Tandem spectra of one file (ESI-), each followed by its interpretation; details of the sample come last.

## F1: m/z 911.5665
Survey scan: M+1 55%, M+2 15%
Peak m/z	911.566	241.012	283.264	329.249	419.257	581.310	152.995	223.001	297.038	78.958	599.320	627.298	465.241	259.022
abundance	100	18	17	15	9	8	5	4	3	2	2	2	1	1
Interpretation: [M-H]- of PI 18:0_22:5, C49H85O13P (rule-based lipid annotation). Chain lengths come from the fragments; sn-positions and double-bond positions are open. Eluted at 8.7 min. Energy setting: 25.
Assigned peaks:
- 911.566 precursor
- 599.320 C27H52O12P-
- 581.310 C27H50O11P-
- 465.241 C25H38O6P-
- 419.257 C21H40O6P-
- 329.249 C22H33O2-
- 297.038 C9H14O9P-
- 283.264 C18H35O2-
- 259.022 C6H12O9P-
- 241.012 C6H10O8P-
- 223.001 C6H8O7P-
- 152.995 C3H6O5P-
- 78.958 O3P-

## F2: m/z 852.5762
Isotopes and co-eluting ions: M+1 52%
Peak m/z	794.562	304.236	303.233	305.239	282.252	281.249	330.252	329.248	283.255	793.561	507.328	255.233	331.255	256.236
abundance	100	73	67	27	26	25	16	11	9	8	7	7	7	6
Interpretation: phosphatidylcholine; PC 18:1_20:4; C46H82NO8P; [M+HCOO]-. Eluted at 8.7 min. Energy setting: 25.
Assigned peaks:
- 329.248 C22H33O2-
- 303.233 C20H31O2-
- 281.249 C18H33O2-
- 255.233 C16H31O2-

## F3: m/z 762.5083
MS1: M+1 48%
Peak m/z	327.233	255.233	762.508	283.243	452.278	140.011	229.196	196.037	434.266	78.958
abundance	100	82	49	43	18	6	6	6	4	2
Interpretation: phosphatidylethanolamine; PE 16:0_22:6; C43H74NO8P; [M-H]-. Chain lengths come from the fragments; sn-positions and double-bond positions are open. Eluted at 8.7 min. Energy setting: 25.
Assigned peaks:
- 762.508 precursor
- 452.278 C21H43NO7P-
- 434.266 C21H41NO6P-
- 327.233 C22H31O2-
- 283.243 C21H31-
- 255.233 C16H31O2-
- 229.196 C17H25-
- 196.037 C5H11NO5P-
- 140.011 C2H7NO4P-

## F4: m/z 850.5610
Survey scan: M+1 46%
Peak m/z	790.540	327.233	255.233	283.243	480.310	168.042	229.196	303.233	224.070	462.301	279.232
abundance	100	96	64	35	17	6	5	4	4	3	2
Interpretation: Fragments are those of a phosphatidylcholine. Mass fits PC 16:0_22:6, C46H80NO8P, as [M+HCOO]-. Eluted at 8.8 min. Energy setting: 25.
Assigned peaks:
- 790.540 C45H77NO8P-
- 480.310 C23H47NO7P-
- 327.233 C22H31O2-
- 303.233 C20H31O2-
- 283.243 C21H31-
- 255.233 C16H31O2-
- 229.196 C17H25-

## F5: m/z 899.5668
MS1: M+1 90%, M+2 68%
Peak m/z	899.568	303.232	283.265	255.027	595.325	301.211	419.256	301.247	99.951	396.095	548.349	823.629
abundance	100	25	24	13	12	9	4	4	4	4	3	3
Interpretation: The ion is C48H84O13P-. Likely class: Glycerophospholipids. (p = 0.94). Eluted at 8.7 min. Energy setting: 25.
Assigned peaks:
- 899.568 precursor
- 595.325 C28H52O11P-
- 419.256 C21H40O6P-
- 303.232 C20H31O2-
- 283.265 C18H35O2-
- 255.027 C7H12O8P-

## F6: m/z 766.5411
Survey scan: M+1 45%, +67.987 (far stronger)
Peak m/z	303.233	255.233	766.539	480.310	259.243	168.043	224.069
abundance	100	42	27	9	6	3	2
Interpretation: The ion is C43H77NO8P-. (p = 1.00). Eluted at 8.7 min. Energy setting: 25.
Assigned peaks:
- 766.539 precursor
- 480.310 C23H47NO7P-
- 303.233 C20H31O2-
- 259.243 C19H31-
- 255.233 C16H31O2-

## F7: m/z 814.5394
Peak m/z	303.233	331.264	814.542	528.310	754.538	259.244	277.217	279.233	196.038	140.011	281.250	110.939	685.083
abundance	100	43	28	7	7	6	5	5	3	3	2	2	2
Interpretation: Level 3: PE 20:4_22:4 | C47H78NO8P | [M-H]-. Eluted at 8.8 min. Energy setting: 25.
Assigned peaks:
- 814.542 precursor
- 528.310 C27H47NO7P-
- 331.264 C22H35O2-
- 303.233 C20H31O2-
- 279.233 C18H31O2-
- 277.217 C18H29O2-
- 259.244 C19H31-

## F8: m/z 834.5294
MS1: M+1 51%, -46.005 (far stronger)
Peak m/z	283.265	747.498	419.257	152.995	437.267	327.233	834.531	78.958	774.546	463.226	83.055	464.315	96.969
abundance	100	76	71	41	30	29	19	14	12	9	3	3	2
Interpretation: PS 18:0_22:6, C46H78NO10P, [M-H]-; phosphatidylserine by its class-specific fragments. Eluted at 8.7 min. Energy setting: 25.
Assigned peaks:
- 834.531 precursor
- 747.498 C43H72O8P-
- 463.226 C25H36O6P-
- 437.267 C21H42O7P-
- 419.257 C21H40O6P-
- 327.233 C22H31O2-
- 152.995 C3H6O5P-

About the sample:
Organism or sample type: Mus musculus
Mass spectrometer: Thermo Q Exactive Plus Orbitrap
Material: liver
Treatment: 24 h fasting then N-acetylcysteine
Method: negative mode, reversed phase C18
Time: 3 h NAC
Genotype: wild type
Sample: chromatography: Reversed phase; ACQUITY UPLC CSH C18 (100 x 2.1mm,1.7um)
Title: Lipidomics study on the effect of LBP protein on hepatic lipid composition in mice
